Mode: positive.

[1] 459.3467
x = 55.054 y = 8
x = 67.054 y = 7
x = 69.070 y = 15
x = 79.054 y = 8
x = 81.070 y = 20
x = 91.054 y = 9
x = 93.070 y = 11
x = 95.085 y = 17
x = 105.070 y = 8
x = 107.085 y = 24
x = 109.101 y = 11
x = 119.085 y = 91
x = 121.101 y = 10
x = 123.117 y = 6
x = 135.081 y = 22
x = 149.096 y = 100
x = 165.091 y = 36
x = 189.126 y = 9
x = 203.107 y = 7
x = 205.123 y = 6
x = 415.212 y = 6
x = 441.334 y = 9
Best ion formula, uncertain: C29H47O4+. Eluted at 404 s.

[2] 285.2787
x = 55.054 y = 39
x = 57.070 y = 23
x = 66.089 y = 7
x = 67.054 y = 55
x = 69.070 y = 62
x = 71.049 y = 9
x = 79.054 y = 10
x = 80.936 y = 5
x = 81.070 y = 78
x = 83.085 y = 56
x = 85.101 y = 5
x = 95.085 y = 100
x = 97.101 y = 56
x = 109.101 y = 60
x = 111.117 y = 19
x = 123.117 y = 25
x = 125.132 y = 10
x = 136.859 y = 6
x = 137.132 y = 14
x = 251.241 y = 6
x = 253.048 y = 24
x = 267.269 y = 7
Composition C18H37O2+; not identified further. Class: Fatty Acyls. Eluted at 405 s.

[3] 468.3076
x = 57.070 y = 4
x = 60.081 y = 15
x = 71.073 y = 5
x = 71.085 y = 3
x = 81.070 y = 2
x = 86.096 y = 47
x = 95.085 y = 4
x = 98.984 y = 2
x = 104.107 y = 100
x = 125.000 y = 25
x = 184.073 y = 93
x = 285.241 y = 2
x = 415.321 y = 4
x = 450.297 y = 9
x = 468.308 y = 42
[M+H]+ of LPC 14:0, C22H46NO7P (rule-based lipid annotation). Eluted at 412 s.

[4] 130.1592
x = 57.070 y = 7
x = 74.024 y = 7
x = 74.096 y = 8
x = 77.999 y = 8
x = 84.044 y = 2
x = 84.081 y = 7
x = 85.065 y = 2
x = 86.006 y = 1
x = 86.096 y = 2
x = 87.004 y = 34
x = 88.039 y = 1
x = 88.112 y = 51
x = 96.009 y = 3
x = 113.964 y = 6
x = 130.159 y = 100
Composition C8H20N+; not identified further. Class: Organonitrogen compounds. Eluted at 413 s.

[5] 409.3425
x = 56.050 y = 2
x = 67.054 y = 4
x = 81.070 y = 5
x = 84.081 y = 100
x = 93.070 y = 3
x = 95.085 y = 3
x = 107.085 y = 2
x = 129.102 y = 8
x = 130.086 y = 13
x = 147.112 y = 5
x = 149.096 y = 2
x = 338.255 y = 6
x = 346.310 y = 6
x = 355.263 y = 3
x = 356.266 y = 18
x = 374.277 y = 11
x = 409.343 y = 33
Main product ions: 147.112 C6H15N2O2+, 130.086 C6H12NO2+, 129.102 C6H13N2O+, 84.081 C5H10N+. Level 3: C24H44N2O3 | [M+H]+ | FA 18:2 amide of lysine or isomer. Compound class: N-acyl amide. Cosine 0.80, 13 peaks. Eluted at 412 s.

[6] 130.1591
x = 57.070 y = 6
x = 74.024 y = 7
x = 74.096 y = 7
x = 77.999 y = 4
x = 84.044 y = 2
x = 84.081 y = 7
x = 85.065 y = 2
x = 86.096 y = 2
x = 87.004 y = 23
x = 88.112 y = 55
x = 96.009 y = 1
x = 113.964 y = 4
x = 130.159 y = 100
Composition C8H20N+; not identified further. Class: Organonitrogen compounds. Eluted at 410 s.

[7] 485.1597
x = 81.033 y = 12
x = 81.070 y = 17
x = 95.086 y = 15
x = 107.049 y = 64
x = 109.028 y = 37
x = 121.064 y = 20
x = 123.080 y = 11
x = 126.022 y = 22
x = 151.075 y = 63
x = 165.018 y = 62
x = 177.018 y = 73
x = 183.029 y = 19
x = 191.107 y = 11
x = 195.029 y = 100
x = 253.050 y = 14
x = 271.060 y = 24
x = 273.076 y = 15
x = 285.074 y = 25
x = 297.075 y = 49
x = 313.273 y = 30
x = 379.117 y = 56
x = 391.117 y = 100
C29H25O7+; most likely C29H24O7 as [M+H]+. No structure assigned. Class: Diarylheptanoids. Eluted at 406 s.

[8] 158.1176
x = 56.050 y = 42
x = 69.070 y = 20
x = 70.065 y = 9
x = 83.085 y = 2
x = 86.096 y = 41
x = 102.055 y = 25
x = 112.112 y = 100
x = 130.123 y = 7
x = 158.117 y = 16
C8H16NO2+; most likely C8H15NO2 as [M+H]+. No structure assigned. Eluted at 412 s.
Structure candidates for C8H15NO2 [M+H]+, most likely first: 2-(ethenylamino)-4-methylpentanoic acid, C=CNC(CC(C)C)C(=O)O: 0.13; 2-methyl-4-(2-methylpropyl)-1,3-oxazolidin-5-one, CC(C)CC1NC(C)OC1=O: 0.04; not listed: 0.83

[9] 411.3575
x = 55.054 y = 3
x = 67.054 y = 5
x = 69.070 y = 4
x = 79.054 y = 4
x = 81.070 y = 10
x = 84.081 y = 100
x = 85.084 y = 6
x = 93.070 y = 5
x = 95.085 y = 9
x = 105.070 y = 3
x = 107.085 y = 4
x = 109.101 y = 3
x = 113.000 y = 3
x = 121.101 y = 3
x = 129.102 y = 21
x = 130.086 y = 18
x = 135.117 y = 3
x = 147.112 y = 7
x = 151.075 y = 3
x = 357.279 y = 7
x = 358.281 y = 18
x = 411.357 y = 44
C24H47N2O3+; most likely C24H46N2O3 as [M+H]+. No structure assigned. Class: Carboxylic acids and derivatives. Eluted at 415 s.

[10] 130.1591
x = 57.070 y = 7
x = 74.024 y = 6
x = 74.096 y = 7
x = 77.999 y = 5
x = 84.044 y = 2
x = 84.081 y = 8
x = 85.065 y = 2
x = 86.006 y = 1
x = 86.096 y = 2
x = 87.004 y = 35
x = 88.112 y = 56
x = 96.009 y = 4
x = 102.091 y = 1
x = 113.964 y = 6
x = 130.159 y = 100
Assigned ions: 88.112 C5H14N+, 74.096 C4H12N+, 57.070 C4H9+. Composition C8H20N+; not identified further. Class: Organonitrogen compounds. Eluted at 406 s.

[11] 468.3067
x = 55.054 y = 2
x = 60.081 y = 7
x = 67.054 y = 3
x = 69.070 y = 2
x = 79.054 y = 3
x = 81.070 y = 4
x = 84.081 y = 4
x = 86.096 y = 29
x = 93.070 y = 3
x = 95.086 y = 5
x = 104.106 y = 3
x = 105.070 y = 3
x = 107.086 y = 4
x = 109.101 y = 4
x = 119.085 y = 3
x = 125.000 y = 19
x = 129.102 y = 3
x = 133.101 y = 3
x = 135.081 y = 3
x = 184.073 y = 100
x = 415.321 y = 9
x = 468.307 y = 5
Fragments are those of a lysophosphatidylcholine. Mass fits LPC 14:0, C22H46NO7P, as [M+H]+. Eluted at 407 s.

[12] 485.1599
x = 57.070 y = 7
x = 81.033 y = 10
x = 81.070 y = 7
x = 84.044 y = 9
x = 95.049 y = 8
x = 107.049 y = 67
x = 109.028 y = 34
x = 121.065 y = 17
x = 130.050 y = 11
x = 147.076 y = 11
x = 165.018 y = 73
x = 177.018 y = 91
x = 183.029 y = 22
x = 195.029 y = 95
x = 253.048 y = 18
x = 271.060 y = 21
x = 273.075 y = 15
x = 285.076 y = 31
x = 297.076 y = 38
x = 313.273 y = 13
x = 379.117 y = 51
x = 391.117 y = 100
C29H25O7+; most likely C29H24O7 as [M+H]+. No structure assigned. Class: Diarylheptanoids. Eluted at 415 s.

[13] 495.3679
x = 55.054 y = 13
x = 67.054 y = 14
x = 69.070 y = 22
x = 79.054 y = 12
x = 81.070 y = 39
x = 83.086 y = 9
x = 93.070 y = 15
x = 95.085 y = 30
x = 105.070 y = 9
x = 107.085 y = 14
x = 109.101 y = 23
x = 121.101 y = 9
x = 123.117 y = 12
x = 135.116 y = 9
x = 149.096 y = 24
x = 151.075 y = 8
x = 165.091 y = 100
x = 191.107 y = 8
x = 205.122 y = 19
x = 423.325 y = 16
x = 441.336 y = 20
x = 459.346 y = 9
C29H51O6+; most likely C29H50O6 as [M+H]+. No structure assigned. Class: Prenol lipids. Eluted at 404 s.

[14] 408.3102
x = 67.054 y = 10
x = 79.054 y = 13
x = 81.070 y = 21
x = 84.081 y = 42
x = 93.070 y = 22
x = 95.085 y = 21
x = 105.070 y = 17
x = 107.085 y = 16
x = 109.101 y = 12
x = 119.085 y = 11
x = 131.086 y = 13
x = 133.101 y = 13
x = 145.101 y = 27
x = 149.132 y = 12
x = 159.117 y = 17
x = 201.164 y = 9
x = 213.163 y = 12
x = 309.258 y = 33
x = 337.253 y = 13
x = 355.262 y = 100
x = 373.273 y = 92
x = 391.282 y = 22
Composition C24H42NO4+; not identified further. Class: Steroids and steroid derivatives. Eluted at 402 s.

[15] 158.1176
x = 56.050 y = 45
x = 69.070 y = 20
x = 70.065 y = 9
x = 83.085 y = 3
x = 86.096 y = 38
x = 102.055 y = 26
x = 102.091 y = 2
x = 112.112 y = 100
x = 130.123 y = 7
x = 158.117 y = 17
Fragment formulas: 112.112 C7H14N+, 86.096 C5H12N+, 56.050 C3H6N+. C8H16NO2+; most likely C8H15NO2 as [M+H]+. No structure assigned. Class: Carboxylic acids and derivatives. Eluted at 405 s.
Structure candidates for C8H15NO2 [M+H]+, most likely first: 2-(ethenylamino)-4-methylpentanoic acid, C=CNC(CC(C)C)C(=O)O: 0.13; 2-methyl-4-(2-methylpropyl)-1,3-oxazolidin-5-one, CC(C)CC1NC(C)OC1=O: 0.04; not listed: 0.83

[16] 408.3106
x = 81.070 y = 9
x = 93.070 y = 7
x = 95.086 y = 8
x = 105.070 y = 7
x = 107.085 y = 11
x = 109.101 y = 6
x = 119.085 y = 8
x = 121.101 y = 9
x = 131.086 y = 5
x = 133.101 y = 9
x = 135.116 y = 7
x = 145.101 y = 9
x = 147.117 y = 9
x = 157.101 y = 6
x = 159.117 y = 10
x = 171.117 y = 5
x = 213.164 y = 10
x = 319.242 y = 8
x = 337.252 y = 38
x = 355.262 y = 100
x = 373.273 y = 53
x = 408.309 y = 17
Fragment formulas: 373.273 C24H37O3+, 355.262 C24H35O2+. Composition C24H42NO4+; not identified further. Class: Steroids and steroid derivatives. Eluted at 410 s.

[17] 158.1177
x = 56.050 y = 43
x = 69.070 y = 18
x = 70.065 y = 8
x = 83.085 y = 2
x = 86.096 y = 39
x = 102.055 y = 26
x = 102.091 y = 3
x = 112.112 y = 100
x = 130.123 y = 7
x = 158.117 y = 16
Fragments: 112.112 C7H14N+, 102.055 C4H8NO2+, 86.096 C5H12N+, 56.050 C3H6N+. C8H16NO2+; most likely C8H15NO2 as [M+H]+. No structure assigned. Class: Carboxylic acids and derivatives. Eluted at 409 s.
Structure candidates for C8H15NO2 [M+H]+, most likely first: 2-(ethenylamino)-4-methylpentanoic acid, C=CNC(CC(C)C)C(=O)O: 0.13; 2-methyl-4-(2-methylpropyl)-1,3-oxazolidin-5-one, CC(C)CC1NC(C)OC1=O: 0.04; not listed: 0.83

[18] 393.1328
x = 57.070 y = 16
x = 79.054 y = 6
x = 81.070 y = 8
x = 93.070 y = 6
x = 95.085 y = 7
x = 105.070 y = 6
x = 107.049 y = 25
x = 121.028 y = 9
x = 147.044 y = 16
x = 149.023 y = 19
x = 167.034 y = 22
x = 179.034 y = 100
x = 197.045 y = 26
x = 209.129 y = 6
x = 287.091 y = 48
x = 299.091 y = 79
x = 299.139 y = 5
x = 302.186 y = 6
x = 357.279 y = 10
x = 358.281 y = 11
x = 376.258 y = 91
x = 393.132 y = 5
Fragment formulas: 299.091 C17H15O5+, 287.091 C16H15O5+, 179.034 C9H7O4+. C23H21O6+; most likely C23H20O6 as [M+H]+. No structure assigned. Class: Diarylheptanoids. Eluted at 408 s.
Structure candidates for C23H20O6 [M+H]+, most likely first: COc1cc(O)c(Cc2ccccc2O)c(O)c1C(=O)C=Cc1ccc(O)cc1: 0.18; Methylphelligrin B, COc1cc(O)c2c(c1Cc1ccccc1O)OC(c1ccc(O)cc1)CC2=O: 0.08; COc1cc(O)c(Cc2ccccc2O)c2c1C(=O)CC(c1ccc(O)cc1)O2 (in silico): 0.04; not listed: 0.70

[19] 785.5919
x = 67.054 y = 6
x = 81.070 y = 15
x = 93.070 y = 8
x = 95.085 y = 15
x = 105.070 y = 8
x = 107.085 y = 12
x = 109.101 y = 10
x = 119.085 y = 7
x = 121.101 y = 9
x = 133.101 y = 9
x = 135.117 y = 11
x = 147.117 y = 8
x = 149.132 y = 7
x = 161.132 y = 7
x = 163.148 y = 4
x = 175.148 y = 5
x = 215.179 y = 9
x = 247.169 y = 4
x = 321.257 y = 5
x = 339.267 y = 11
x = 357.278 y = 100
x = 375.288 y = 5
Peaks explained: 357.278 C24H37O2+, 81.070 C6H9+. Composition C48H81O8+; not identified further. Class: Steroids and steroid derivatives. Eluted at 410 s.
Structure candidates for C24H40O4 [2M+H]+, most likely first: Deoxycholic acid, CC(CCC(=O)O)C1CCC2C3CCC4CC(O)CCC4(C)C3CC(O)C12C: 0.30; ChenoDeoxyCholic acid, CC(CCC(=O)O)C1CCC2C3C(O)CC4CC(O)CCC4(C)C3CCC12C: 0.04; not listed: 0.66

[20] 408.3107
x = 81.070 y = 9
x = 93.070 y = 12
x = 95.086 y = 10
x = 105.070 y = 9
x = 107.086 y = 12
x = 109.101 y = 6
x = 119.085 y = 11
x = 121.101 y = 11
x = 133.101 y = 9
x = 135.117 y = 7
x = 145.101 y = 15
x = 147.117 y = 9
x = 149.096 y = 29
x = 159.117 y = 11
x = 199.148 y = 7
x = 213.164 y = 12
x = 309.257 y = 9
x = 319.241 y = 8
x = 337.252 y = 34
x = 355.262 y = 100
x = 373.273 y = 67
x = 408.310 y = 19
Composition C24H42NO4+; not identified further. Class: Steroids and steroid derivatives. Eluted at 413 s.

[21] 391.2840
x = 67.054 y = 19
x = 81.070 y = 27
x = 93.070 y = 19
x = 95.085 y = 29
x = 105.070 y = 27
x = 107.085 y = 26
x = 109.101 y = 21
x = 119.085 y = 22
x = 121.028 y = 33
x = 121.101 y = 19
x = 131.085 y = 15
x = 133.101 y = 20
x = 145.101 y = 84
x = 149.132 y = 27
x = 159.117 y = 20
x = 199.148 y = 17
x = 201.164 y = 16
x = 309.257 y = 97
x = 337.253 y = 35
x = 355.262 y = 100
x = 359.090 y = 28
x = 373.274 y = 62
Composition C24H39O4+; not identified further. Class: Steroids and steroid derivatives. Eluted at 406 s.

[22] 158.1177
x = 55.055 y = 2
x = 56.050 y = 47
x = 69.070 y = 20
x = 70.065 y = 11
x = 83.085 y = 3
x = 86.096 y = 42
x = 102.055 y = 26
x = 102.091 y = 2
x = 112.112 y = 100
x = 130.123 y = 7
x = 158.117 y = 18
C8H16NO2+; most likely C8H15NO2 as [M+H]+. No structure assigned. Eluted at 416 s.
Structure candidates for C8H15NO2 [M+H]+, most likely first: 2-(ethenylamino)-4-methylpentanoic acid, C=CNC(CC(C)C)C(=O)O: 0.13; 2-methyl-4-(2-methylpropyl)-1,3-oxazolidin-5-one, CC(C)CC1NC(C)OC1=O: 0.04; not listed: 0.83

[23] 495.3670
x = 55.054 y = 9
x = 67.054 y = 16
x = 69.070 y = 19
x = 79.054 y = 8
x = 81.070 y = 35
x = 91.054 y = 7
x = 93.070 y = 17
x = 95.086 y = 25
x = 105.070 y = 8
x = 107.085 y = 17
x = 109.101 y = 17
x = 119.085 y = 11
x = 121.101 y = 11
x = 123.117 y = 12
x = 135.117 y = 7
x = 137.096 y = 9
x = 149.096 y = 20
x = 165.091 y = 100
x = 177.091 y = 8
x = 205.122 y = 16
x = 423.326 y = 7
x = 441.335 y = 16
C29H51O6+; most likely C29H50O6 as [M+H]+. No structure assigned. Class: Prenol lipids. Eluted at 408 s.

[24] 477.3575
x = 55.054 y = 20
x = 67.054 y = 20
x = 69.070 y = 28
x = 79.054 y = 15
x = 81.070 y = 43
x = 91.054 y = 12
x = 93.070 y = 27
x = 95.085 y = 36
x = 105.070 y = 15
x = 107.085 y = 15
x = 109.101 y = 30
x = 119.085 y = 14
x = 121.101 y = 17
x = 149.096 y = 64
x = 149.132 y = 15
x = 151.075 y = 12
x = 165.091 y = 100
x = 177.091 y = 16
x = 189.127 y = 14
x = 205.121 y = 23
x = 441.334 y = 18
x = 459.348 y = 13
Composition C29H49O5+; not identified further. Class: Prenol lipids. Eluted at 404 s.

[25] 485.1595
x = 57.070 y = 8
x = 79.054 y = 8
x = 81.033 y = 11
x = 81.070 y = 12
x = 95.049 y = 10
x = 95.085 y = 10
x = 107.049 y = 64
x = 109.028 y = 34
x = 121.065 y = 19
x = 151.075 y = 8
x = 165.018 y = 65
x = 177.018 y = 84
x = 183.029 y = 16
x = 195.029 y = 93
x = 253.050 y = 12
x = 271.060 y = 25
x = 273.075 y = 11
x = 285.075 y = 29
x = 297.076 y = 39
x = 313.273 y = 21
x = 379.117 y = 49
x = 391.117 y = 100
Main product ions: 391.117 C23H19O6+, 195.029 C9H7O5+, 177.018 C9H5O4+. C29H25O7+; most likely C29H24O7 as [M+H]+. No structure assigned. Class: Diarylheptanoids. Eluted at 411 s.

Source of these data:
Organism: Mus musculus
MS platform: Q Exactive
Dataset: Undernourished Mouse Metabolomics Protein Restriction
